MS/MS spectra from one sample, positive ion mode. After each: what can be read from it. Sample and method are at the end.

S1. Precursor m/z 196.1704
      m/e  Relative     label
 196.1703       100 C12H22NO+ precursor
  95.0857         1  C7H11+
  84.0448         1 C4H6NO+
  81.0701         1   C6H9+
Call: Ion formula C12H22NO+; adduct and structure open. Estimated probability 1.00. Elutes at 410 s. Energy setting: 30.

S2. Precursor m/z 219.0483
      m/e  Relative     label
 219.0484       100 C12H11O2S+ precursor
 141.0010        94 C6H5O2S+ from *S(=O)(=O)c1ccccc1
 105.0453        19
  95.0495        64  C6H7O+
  90.9769        14
  82.9452        49
  77.0388         5 C6H5+ phenyl
Call: C12H10O2S, seen as [M+H]+; assigned to Diphenylsulfone, O=S(=O)(c1ccccc1)c1ccccc1. Estimated probability 0.91. Elutes at 410 s. Energy setting: 30.
Structure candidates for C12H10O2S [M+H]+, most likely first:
- 0.91 Diphenylsulfone, O=S(=O)(c1ccccc1)c1ccccc1
- 0.09 not listed

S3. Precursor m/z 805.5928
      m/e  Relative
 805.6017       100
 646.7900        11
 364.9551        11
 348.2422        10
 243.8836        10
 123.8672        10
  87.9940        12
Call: Unknown. Elutes at 410 s. Energy setting: 30.

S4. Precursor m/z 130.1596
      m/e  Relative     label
 130.1596       100 C8H20N+ precursor
  88.1124        80 C5H14N+ (C3H6 lost)
  86.0967         2
  74.0966         4 C4H12N+ (C4H8 lost)
Call: Ion formula C8H20N+; adduct and structure open. Class: Organonitrogen compounds. Estimated probability 1.00. Elutes at 411 s. Energy setting: 30.

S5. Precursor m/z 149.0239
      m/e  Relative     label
 149.0240       100 C8H5O3+ precursor
 121.0399         6
 121.0288        25 C7H5O2+ (CO lost)
 111.0445         2
 105.0343         2 C7H5O+ (CO2 lost)
  93.0337         2 C6H5O+ (C2O2 lost)
Call: Ion formula C8H5O3+; adduct and structure open. May be an in-source fragment. Estimated probability 1.00. Elutes at 411 s. Energy setting: 30.

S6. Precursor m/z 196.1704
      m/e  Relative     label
 196.1703       100 C12H22NO+ precursor
  95.0860         1  C7H11+
  84.0446         1 C4H6NO+
  81.0700         1   C6H9+
Call: Ion formula C12H22NO+; adduct and structure open. Estimated probability 1.00. Elutes at 412 s. Energy setting: 30.

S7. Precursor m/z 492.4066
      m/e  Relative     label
 102.1281       100
  85.1015         7  C6H13+
Call: Best ion formula, uncertain: C30H54NO4+. Estimated probability 0.88. Elutes at 412 s. Energy setting: 30.

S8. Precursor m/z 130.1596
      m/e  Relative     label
 130.1595       100 C8H20N+ precursor
  88.1124        78 C5H14N+ (C3H6 lost)
  74.0966         4 C4H12N+ (C4H8 lost)
Call: Ion formula C8H20N+; adduct and structure open. Class: Organonitrogen compounds. Estimated probability 1.00. Elutes at 414 s. Energy setting: 30.

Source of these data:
Organism or sample type: Homo sapiens
MS platform: Thermo Q Exactive Plus Orbitrap
Study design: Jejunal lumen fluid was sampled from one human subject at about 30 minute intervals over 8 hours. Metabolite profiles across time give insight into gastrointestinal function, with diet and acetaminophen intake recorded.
Method: CSH, positive mode
Time: time point 16
Material: jejunum lumen supernatant
Sample: factor: Time point 16
Title: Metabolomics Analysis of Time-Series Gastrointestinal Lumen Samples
